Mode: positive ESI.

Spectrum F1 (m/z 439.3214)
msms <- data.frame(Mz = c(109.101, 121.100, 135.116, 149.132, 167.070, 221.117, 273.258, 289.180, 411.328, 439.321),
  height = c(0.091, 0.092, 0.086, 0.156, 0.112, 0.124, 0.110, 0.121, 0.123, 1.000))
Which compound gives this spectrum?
The ion is C29H43O3+. (p = 1.00). Retention 15.2 min.
Chance of each structure for C29H42O3 [M+H]+: CC(C)=CCCC(C)=CCCC(C)=CCCC1(C)CCc2c(C=O)c(O)c(C)c(C)c2O1, p=17%; CC(C)=CCCC(C)=CCCC(C)=CCCC1(C)CCc2c(C)c(OC=O)cc(C)c2O1, p=3%; CC(C)=CCCC(C)=CCCC(C)=CCCC1(C)CCc2c(C)c(O)c(C=O)c(C)c2O1, p=3%; not listed, p=77%
Assigned peaks: m/z 109.101 C8H13+; m/z 167.070 C9H11O3+; m/z 221.117 C13H17O3+; m/z 273.258 C20H33+; m/z 289.180 C18H25O3+; m/z 439.321 C29H43O3+ (precursor)

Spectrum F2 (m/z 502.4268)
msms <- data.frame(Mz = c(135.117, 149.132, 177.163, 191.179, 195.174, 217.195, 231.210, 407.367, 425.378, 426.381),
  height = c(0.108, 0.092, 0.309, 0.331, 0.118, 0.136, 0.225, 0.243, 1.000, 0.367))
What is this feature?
Ion C32H56NO3+, likely [M+NH4]+ of C32H52O3; structure open. (p = 0.96). Retention 15.2 min.
Assigned peaks: m/z 177.163 C13H21+; m/z 195.174 C13H23O+; m/z 217.195 C16H25+; m/z 231.210 C17H27+; m/z 407.367 C30H47+ (loss of C2H9NO3); m/z 425.378 C30H49O+ (loss of C2H7NO2)

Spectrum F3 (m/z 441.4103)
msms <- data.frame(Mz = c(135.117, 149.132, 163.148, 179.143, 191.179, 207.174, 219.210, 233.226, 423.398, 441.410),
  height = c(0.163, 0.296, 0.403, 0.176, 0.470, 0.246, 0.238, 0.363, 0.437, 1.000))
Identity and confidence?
The ion is C31H53O+. (p = 1.00). Retention 15.3 min.
Assigned peaks: m/z 179.143 C12H19O+; m/z 207.174 C14H23O+; m/z 219.210 C16H27+; m/z 233.226 C17H29+; m/z 423.398 C31H51+ (loss of H2O); m/z 441.410 C31H53O+ (precursor)

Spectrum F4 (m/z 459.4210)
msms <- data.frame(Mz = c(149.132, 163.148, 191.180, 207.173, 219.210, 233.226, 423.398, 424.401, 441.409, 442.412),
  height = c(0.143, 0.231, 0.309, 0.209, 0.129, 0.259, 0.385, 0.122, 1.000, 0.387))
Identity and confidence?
Ion C31H55O2+, likely [M+H]+ of C31H54O2; structure open. (p = 0.99). Retention 15.3 min.
Assigned peaks: m/z 207.173 C14H23O+; m/z 219.210 C16H27+; m/z 233.226 C17H29+; m/z 423.398 C31H51+ (loss of 2 H2O); m/z 441.409 C31H53O+ (loss of H2O)

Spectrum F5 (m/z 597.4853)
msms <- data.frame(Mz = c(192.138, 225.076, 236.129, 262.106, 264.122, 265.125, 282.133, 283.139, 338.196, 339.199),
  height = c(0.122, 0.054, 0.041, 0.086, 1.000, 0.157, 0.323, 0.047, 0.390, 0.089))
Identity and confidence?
No confident match or formula. Retention 15.3 min.

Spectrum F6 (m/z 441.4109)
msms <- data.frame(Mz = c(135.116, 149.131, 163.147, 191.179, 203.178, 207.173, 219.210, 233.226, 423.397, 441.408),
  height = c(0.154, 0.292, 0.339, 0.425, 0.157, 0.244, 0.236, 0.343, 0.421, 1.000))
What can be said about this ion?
The ion is C31H53O+. (p = 1.00). Retention 15.4 min.
Assigned peaks: m/z 203.178 C15H23+; m/z 219.210 C16H27+; m/z 233.226 C17H29+; m/z 423.397 C31H51+ (loss of H2O); m/z 441.408 C31H53O+ (precursor)

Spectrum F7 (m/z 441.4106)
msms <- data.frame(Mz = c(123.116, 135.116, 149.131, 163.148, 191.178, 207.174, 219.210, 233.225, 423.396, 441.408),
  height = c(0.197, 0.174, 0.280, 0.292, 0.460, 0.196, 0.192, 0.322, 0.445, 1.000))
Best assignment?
Ion C31H53O+, likely [M+H]+ of C31H52O; structure open. (p = 0.91). Retention 15.4 min.
Assigned peaks: m/z 207.174 C14H23O+; m/z 219.210 C16H27+; m/z 233.225 C17H29+; m/z 423.396 C31H51+ (loss of H2O); m/z 441.408 C31H53O+ (precursor)

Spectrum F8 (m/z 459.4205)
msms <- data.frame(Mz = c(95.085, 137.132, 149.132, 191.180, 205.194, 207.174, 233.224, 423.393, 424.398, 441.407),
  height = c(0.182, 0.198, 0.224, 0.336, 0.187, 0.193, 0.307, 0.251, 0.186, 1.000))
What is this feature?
Ion C31H55O2+, likely [M+H]+ of C31H54O2; structure open. (p = 0.97). Retention 15.4 min.
Assigned peaks: m/z 95.085 C7H11+; m/z 207.174 C14H23O+; m/z 441.407 C31H53O+ (loss of H2O)

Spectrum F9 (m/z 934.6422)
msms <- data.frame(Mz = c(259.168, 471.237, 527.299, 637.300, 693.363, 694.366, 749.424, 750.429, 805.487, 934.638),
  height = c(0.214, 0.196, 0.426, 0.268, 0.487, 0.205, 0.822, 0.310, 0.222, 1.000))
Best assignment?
Not annotated. Retention 15.4 min.

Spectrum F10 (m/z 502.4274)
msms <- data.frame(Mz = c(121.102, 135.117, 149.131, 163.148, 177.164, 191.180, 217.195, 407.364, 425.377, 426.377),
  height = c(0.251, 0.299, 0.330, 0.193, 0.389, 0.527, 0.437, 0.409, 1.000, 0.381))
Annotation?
Ion C32H56NO3+, likely [M+NH4]+ of C32H52O3; structure open. (p = 0.93). Retention 15.5 min.
Assigned peaks: m/z 177.164 C13H21+; m/z 217.195 C16H25+; m/z 425.377 C30H49O+ (loss of C2H7NO2)

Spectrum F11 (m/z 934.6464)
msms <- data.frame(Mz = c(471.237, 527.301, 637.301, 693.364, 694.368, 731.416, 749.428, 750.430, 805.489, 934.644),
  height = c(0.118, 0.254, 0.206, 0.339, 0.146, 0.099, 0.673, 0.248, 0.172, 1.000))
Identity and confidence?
No confident match or formula. Retention 15.5 min.

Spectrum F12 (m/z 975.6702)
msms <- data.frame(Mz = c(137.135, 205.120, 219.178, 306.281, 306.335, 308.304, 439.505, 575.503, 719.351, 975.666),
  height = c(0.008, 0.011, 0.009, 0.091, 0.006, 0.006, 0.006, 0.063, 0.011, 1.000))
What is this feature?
No annotation. Retention 15.5 min.

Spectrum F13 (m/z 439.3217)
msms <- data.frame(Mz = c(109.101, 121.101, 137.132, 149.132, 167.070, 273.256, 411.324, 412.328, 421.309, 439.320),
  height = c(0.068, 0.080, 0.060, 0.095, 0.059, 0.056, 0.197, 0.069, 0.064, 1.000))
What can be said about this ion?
The ion is C29H43O3+. (p = 1.00). Retention 15.5 min.
Assigned peaks: m/z 109.101 C8H13+; m/z 167.070 C9H11O3+; m/z 273.256 C20H33+; m/z 411.324 C28H43O2+ (loss of CO); m/z 421.309 C29H41O2+ (loss of H2O); m/z 439.320 C29H43O3+ (precursor)

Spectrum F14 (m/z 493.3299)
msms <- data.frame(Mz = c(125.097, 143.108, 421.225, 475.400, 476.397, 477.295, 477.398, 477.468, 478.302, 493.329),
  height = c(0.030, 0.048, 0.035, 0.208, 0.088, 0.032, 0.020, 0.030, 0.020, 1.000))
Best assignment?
No confident match or formula. Retention 15.5 min.

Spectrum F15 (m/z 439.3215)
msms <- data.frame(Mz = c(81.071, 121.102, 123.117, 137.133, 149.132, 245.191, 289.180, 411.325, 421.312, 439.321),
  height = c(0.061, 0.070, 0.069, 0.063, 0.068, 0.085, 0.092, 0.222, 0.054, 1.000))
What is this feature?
The ion is C29H43O3+. (p = 1.00). Retention 15.6 min.
Chance of each structure for C29H42O3 [M+H]+: CC(C)=CCCC(C)=CCCC(C)=CCCC1(C)CCc2c(C=O)c(O)c(C)c(C)c2O1, p=17%; CC(C)=CCCC(C)=CCCC(C)=CCCC1(C)CCc2c(C)c(OC=O)cc(C)c2O1, p=3%; CC(C)=CCCC(C)=CCCC(C)=CCCC1(C)CCc2c(C)c(O)c(C=O)c(C)c2O1, p=3%; not listed, p=77%
Assigned peaks: m/z 81.071 C6H9+; m/z 289.180 C18H25O3+; m/z 411.325 C28H43O2+ (loss of CO); m/z 421.312 C29H41O2+ (loss of H2O); m/z 439.321 C29H43O3+ (precursor)

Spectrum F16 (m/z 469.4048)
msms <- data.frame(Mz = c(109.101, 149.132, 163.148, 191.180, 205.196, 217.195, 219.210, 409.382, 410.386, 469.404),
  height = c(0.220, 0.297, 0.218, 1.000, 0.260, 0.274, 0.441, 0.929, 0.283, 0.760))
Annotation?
Ion C32H53O2+, likely [M+H]+ of C32H52O2; structure open. (p = 0.74). Retention 15.6 min.
Chance of each structure for C32H52O2 [M+H]+: beta-amyrin acetate, CC(=O)OC1CCC2(C)C(CCC3(C)C2CC=C2C4CC(C)(C)CCC4(C)CCC23C)C1(C)C, p=5%; CC(=O)OC1CCC2(C)C(CCC3(C)C2CC=C2C4C(C)C(C)CCC4(C)CCC23C)C1(C)C, p=5%; not listed, p=90%
Assigned peaks: m/z 109.101 C8H13+; m/z 205.196 C15H25+; m/z 217.195 C16H25+; m/z 219.210 C16H27+; m/z 409.382 C30H49+ (loss of C2H4O2); m/z 469.404 C32H53O2+ (precursor)

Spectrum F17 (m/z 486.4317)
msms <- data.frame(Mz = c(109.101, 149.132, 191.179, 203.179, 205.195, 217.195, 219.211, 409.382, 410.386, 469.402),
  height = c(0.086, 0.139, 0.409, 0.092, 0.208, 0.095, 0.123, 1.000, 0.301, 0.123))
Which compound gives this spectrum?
Ion C32H56NO2+, likely [M+NH4]+ of C32H52O2; structure open. (p = 0.93). Retention 15.6 min.
Chance of each structure for C32H52O2 [M+NH4]+: lupeol acetate, C=C(C)C1CCC2(C)CCC3(C)C(CCC4C5(C)CCC(OC(C)=O)C(C)(C)C5CCC43C)C12, p=19%; taraxasterol acetate, C=C1CCC2(C)CCC3(C)C(CCC4C5(C)CCC(OC(C)=O)C(C)(C)C5CCC43C)C2C1C, p=12%; Germanicol acetate, CC(=O)OC1CCC2(C)C(CCC3(C)C2CCC2C4=CC(C)(C)CCC4(C)CCC23C)C1(C)C, p=9%; not listed, p=60%
Assigned peaks: m/z 109.101 C8H13+; m/z 203.179 C15H23+; m/z 205.195 C15H25+; m/z 217.195 C16H25+; m/z 219.211 C16H27+; m/z 409.382 C30H49+ (loss of C2H7NO2); m/z 469.402 C32H53O2+ (loss of NH3)

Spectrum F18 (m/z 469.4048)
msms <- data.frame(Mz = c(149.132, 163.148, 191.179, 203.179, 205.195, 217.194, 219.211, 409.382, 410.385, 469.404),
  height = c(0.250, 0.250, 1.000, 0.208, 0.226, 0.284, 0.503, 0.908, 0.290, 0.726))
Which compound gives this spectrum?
Ion C32H53O2+, likely [M+H]+ of C32H52O2; structure open. Class: Prenol lipids. (p = 0.74). Retention 15.6 min.
Chance of each structure for C32H52O2 [M+H]+: beta-amyrin acetate, CC(=O)OC1CCC2(C)C(CCC3(C)C2CC=C2C4CC(C)(C)CCC4(C)CCC23C)C1(C)C, p=5%; CC(=O)OC1CCC2(C)C(CCC3(C)C2CC=C2C4C(C)C(C)CCC4(C)CCC23C)C1(C)C, p=5%; not listed, p=90%
Assigned peaks: m/z 203.179 C15H23+; m/z 205.195 C15H25+; m/z 217.194 C16H25+; m/z 219.211 C16H27+; m/z 409.382 C30H49+ (loss of C2H4O2); m/z 469.404 C32H53O2+ (precursor)

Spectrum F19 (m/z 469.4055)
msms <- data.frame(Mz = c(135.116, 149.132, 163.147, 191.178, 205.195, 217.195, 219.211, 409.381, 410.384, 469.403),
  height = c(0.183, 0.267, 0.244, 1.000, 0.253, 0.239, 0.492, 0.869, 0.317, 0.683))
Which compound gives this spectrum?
Ion C32H53O2+, likely [M+H]+ of C32H52O2; structure open. (p = 0.74). Retention 15.6 min.
Chance of each structure for C32H52O2 [M+H]+: beta-amyrin acetate, CC(=O)OC1CCC2(C)C(CCC3(C)C2CC=C2C4CC(C)(C)CCC4(C)CCC23C)C1(C)C, p=5%; CC(=O)OC1CCC2(C)C(CCC3(C)C2CC=C2C4C(C)C(C)CCC4(C)CCC23C)C1(C)C, p=5%; not listed, p=90%
Assigned peaks: m/z 205.195 C15H25+; m/z 217.195 C16H25+; m/z 219.211 C16H27+; m/z 409.381 C30H49+ (loss of C2H4O2); m/z 469.403 C32H53O2+ (precursor)

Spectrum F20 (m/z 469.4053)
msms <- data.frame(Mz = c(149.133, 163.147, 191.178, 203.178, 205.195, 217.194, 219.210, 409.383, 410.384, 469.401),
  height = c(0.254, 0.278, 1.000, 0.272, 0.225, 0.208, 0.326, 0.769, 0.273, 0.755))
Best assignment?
Ion C32H53O2+, likely [M+H]+ of C32H52O2; structure open. Class: Prenol lipids. (p = 0.74). Retention 15.6 min.
Chance of each structure for C32H52O2 [M+H]+: beta-amyrin acetate, CC(=O)OC1CCC2(C)C(CCC3(C)C2CC=C2C4CC(C)(C)CCC4(C)CCC23C)C1(C)C, p=5%; CC(=O)OC1CCC2(C)C(CCC3(C)C2CC=C2C4C(C)C(C)CCC4(C)CCC23C)C1(C)C, p=5%; not listed, p=90%
Assigned peaks: m/z 203.178 C15H23+; m/z 205.195 C15H25+; m/z 217.194 C16H25+; m/z 219.210 C16H27+; m/z 409.383 C30H49+ (loss of C2H4O2); m/z 469.401 C32H53O2+ (precursor)

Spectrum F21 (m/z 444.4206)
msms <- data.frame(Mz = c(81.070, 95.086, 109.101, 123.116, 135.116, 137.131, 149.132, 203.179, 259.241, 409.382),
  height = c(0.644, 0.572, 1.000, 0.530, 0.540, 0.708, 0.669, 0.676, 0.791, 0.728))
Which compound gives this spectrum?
Ion C30H54NO+, likely [M+NH4]+ of C30H50O; structure open. (p = 0.95). Retention 15.7 min.
Chance of each structure: 2,3-Oxidosqualene, CC(C)=CCCC(C)=CCCC(C)=CCCC=C(C)CCC=C(C)CCC1OC1(C)C as [M+NH4]+, p=18%; C=CC(C)(O)CCC=C(C)CCC=C(C)CCC=C(C)CCC=C(C)CCC=C(C)C as [M+NH4]+, p=4%; 12-hydroxysqualene, CC(C)=CCCC(C)=CCCC(C)=CCC(O)C=C(C)CCC=C(C)CCC=C(C)C as [M+NH4]+, p=3%; CC(C)=CCCC(C)(O)C1CCC2(C)C1CCC1C3(C)CCC(N)C(C)(C)C3CCC12C as [M+H]+, p=3%; not listed, p=72%
Assigned peaks: m/z 81.070 C6H9+; m/z 95.086 C7H11+; m/z 109.101 C8H13+; m/z 203.179 C15H23+; m/z 259.241 C19H31+; m/z 409.382 C30H49+ (loss of H2O + NH3)

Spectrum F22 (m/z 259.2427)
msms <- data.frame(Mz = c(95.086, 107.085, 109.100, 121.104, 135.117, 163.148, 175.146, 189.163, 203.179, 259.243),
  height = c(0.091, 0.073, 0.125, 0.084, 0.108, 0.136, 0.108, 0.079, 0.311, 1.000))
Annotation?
The ion is C19H31+. (p = 1.00). Retention 15.8 min.
Assigned peaks: m/z 95.086 C7H11+; m/z 107.085 C8H11+; m/z 109.100 C8H13+; m/z 189.163 C14H21+ (loss of C5H10); m/z 203.179 C15H23+ (loss of C4H8); m/z 259.243 C19H31+ (precursor)

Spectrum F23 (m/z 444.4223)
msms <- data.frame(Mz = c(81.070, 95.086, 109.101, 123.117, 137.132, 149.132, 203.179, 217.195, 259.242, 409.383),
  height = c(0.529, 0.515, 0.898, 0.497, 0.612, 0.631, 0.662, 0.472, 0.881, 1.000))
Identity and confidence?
Ion C30H54NO+, likely [M+NH4]+ of C30H50O; structure open. (p = 0.95). Retention 15.8 min.
Chance of each structure: 2,3-Oxidosqualene, CC(C)=CCCC(C)=CCCC(C)=CCCC=C(C)CCC=C(C)CCC1OC1(C)C as [M+NH4]+, p=18%; C=CC(C)(O)CCC=C(C)CCC=C(C)CCC=C(C)CCC=C(C)CCC=C(C)C as [M+NH4]+, p=4%; 12-hydroxysqualene, CC(C)=CCCC(C)=CCCC(C)=CCC(O)C=C(C)CCC=C(C)CCC=C(C)C as [M+NH4]+, p=3%; CC(C)=CCCC(C)(O)C1CCC2(C)C1CCC1C3(C)CCC(N)C(C)(C)C3CCC12C as [M+H]+, p=3%; not listed, p=72%
Assigned peaks: m/z 81.070 C6H9+; m/z 95.086 C7H11+; m/z 109.101 C8H13+; m/z 203.179 C15H23+; m/z 217.195 C16H25+; m/z 259.242 C19H31+; m/z 409.383 C30H49+ (loss of H2O + NH3)

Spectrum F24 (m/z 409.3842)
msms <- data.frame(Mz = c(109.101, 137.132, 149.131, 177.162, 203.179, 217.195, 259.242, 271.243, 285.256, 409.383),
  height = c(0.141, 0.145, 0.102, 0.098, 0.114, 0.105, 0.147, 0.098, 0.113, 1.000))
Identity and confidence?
The ion is C30H49+. (p = 0.99). Retention 15.8 min.
Assigned peaks: m/z 109.101 C8H13+; m/z 203.179 C15H23+; m/z 217.195 C16H25+; m/z 259.242 C19H31+; m/z 271.243 C20H31+; m/z 285.256 C21H33+; m/z 409.383 C30H49+ (precursor)

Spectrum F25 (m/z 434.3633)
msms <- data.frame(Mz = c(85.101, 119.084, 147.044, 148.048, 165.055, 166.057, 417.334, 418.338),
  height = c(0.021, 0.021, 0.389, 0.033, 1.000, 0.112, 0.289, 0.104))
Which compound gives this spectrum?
The ion is C27H48NO3+. (p = 1.00). Retention 15.8 min.
Assigned peaks: m/z 147.044 C9H7O2+; m/z 165.055 C9H9O3+; m/z 417.334 C27H45O3+ (loss of NH3)

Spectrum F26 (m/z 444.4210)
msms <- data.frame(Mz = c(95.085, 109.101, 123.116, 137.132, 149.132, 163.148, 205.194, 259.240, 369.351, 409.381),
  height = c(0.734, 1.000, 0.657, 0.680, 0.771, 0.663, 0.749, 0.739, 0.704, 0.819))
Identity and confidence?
Ion C30H54NO+, likely [M+NH4]+ of C30H50O; structure open. (p = 0.95). Retention 15.8 min.
Chance of each structure: 2,3-Oxidosqualene, CC(C)=CCCC(C)=CCCC(C)=CCCC=C(C)CCC=C(C)CCC1OC1(C)C as [M+NH4]+, p=18%; C=CC(C)(O)CCC=C(C)CCC=C(C)CCC=C(C)CCC=C(C)CCC=C(C)C as [M+NH4]+, p=4%; 12-hydroxysqualene, CC(C)=CCCC(C)=CCCC(C)=CCC(O)C=C(C)CCC=C(C)CCC=C(C)C as [M+NH4]+, p=3%; CC(C)=CCCC(C)(O)C1CCC2(C)C1CCC1C3(C)CCC(N)C(C)(C)C3CCC12C as [M+H]+, p=3%; not listed, p=72%
Assigned peaks: m/z 95.085 C7H11+; m/z 109.101 C8H13+; m/z 205.194 C15H25+; m/z 259.240 C19H31+; m/z 369.351 C27H45+ (loss of C3H9NO); m/z 409.381 C30H49+ (loss of H2O + NH3)

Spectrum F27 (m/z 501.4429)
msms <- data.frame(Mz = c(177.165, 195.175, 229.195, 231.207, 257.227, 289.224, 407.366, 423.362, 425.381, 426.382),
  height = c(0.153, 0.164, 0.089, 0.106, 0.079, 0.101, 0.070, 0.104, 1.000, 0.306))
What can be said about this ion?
Not annotated. Retention 15.8 min.

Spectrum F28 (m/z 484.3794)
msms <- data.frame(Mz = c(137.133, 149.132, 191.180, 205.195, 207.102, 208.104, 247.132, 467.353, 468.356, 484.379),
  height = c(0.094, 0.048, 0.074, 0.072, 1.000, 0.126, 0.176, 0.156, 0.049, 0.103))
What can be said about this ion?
The ion is C31H50NO3+. (p = 0.99). Retention 15.9 min.
Assigned peaks: m/z 205.195 C15H25+; m/z 207.102 C12H15O3+; m/z 247.132 C15H19O3+; m/z 467.353 C31H47O3+ (loss of NH3); m/z 484.379 C31H50NO3+ (precursor)

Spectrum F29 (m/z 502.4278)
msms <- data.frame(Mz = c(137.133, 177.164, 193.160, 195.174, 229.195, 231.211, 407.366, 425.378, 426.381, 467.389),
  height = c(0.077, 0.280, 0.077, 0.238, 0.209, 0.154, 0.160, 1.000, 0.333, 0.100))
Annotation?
Ion C32H56NO3+, likely [M+NH4]+ of C32H52O3; structure open. (p = 0.94). Retention 15.9 min.
Assigned peaks: m/z 177.164 C13H21+; m/z 195.174 C13H23O+; m/z 229.195 C17H25+; m/z 231.211 C17H27+; m/z 407.366 C30H47+ (loss of C2H9NO3); m/z 425.378 C30H49O+ (loss of C2H7NO2); m/z 467.389 C32H51O2+ (loss of H2O + NH3)

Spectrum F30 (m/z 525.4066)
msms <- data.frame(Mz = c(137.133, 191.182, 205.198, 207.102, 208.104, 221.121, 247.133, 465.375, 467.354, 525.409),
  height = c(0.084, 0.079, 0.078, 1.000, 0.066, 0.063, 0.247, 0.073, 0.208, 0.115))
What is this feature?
The ion is C33H53N2O3+. Another ion of the same compound would help confirm this. (p = 0.93). Retention 15.9 min.
Assigned peaks: m/z 207.102 C12H15O3+; m/z 247.133 C15H19O3+; m/z 467.354 C31H47O3+ (loss of C2H6N2); m/z 525.409 C33H53N2O3+ (precursor)

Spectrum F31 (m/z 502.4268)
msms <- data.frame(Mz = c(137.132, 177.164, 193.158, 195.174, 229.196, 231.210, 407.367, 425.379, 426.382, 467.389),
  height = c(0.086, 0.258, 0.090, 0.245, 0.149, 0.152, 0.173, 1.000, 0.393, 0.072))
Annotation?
Ion C32H56NO3+, likely [M+NH4]+ of C32H52O3; structure open. (p = 0.93). Retention 15.9 min.
Assigned peaks: m/z 177.164 C13H21+; m/z 193.158 C13H21O+; m/z 195.174 C13H23O+; m/z 229.196 C17H25+; m/z 231.210 C17H27+; m/z 407.367 C30H47+ (loss of C2H9NO3); m/z 425.379 C30H49O+ (loss of C2H7NO2); m/z 467.389 C32H51O2+ (loss of H2O + NH3)

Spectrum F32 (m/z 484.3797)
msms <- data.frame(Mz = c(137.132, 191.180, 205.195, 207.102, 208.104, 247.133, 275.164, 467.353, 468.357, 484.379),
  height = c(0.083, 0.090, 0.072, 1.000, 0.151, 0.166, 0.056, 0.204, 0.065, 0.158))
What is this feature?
The ion is C31H50NO3+. Class: Prenol lipids. (p = 0.99). Retention 16.0 min.
Assigned peaks: m/z 205.195 C15H25+; m/z 207.102 C12H15O3+; m/z 247.133 C15H19O3+; m/z 275.164 C17H23O3+; m/z 467.353 C31H47O3+ (loss of NH3); m/z 484.379 C31H50NO3+ (precursor)

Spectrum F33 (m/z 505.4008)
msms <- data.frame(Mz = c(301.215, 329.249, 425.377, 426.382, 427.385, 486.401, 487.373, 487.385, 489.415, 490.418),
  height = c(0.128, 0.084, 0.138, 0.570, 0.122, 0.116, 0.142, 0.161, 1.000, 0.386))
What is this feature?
No confident match or formula. Retention 16.0 min.

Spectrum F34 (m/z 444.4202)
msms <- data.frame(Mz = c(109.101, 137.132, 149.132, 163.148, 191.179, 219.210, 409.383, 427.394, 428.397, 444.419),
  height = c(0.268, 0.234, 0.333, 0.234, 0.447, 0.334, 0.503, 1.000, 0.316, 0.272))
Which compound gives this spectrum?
The ion is C30H54NO+. (p = 1.00). Retention 16.0 min.
Assigned peaks: m/z 109.101 C8H13+; m/z 219.210 C16H27+; m/z 409.383 C30H49+ (loss of H2O + NH3); m/z 427.394 C30H51O+ (loss of NH3); m/z 444.419 C30H54NO+ (precursor)

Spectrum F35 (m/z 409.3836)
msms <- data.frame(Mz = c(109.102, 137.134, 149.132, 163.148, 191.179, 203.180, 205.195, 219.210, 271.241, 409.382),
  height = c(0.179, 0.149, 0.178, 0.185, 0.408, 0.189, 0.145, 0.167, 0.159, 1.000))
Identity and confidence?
The ion is C30H49+. (p = 1.00). Retention 16.0 min.
Assigned peaks: m/z 109.102 C8H13+; m/z 203.180 C15H23+; m/z 205.195 C15H25+; m/z 219.210 C16H27+; m/z 271.241 C20H31+; m/z 409.382 C30H49+ (precursor)

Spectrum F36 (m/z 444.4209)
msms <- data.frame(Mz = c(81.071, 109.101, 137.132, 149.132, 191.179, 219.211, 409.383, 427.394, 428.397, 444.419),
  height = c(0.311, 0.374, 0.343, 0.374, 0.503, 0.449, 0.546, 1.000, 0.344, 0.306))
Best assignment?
The ion is C30H54NO+. (p = 1.00). Retention 16.0 min.
Assigned peaks: m/z 81.071 C6H9+; m/z 109.101 C8H13+; m/z 219.211 C16H27+; m/z 409.383 C30H49+ (loss of H2O + NH3); m/z 427.394 C30H51O+ (loss of NH3); m/z 444.419 C30H54NO+ (precursor)

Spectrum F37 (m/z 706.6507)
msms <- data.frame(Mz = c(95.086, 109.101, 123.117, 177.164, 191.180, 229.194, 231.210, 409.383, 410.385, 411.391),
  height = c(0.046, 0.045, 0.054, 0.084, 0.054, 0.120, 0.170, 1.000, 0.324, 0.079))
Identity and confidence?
Ion C48H84NO2+, likely [M+NH4]+ of C48H80O2; structure open. (p = 0.98). Retention 16.0 min.
Chance of each structure for C48H80O2 [M+NH4]+: CCCCCC=CCC=CCCCCCCCC(=O)OC1CCC2(C)C3=C(CCC2C1(C)C)C1(C)CCC(C(C)CCC=C(C)C)C1(C)CC3, p=36%; C=C(C)C1CCC2(C)CCC3(C)C(CCC4C5(C)CCC(OC(=O)CC=CCCCCCCCC=CCCCCC)C(C)(C)C5CCC43C)C12, p=10%; not listed, p=54%
Assigned peaks: m/z 95.086 C7H11+; m/z 109.101 C8H13+; m/z 177.164 C13H21+; m/z 229.194 C17H25+; m/z 231.210 C17H27+; m/z 409.383 C30H49+

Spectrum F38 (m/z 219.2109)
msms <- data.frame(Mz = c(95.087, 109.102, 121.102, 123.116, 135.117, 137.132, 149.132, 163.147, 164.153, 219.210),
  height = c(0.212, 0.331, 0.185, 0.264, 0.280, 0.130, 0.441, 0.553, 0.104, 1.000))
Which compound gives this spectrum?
The ion is C16H27+. (p = 1.00). Retention 16.0 min.
Assigned peaks: m/z 109.102 C8H13+; m/z 219.210 C16H27+ (precursor)

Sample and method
Source given for the study: eudicotyledons
Instrument: Maxis II q-TOF
Preparation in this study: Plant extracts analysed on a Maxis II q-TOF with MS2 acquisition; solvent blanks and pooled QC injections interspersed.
Study: Various plant parts
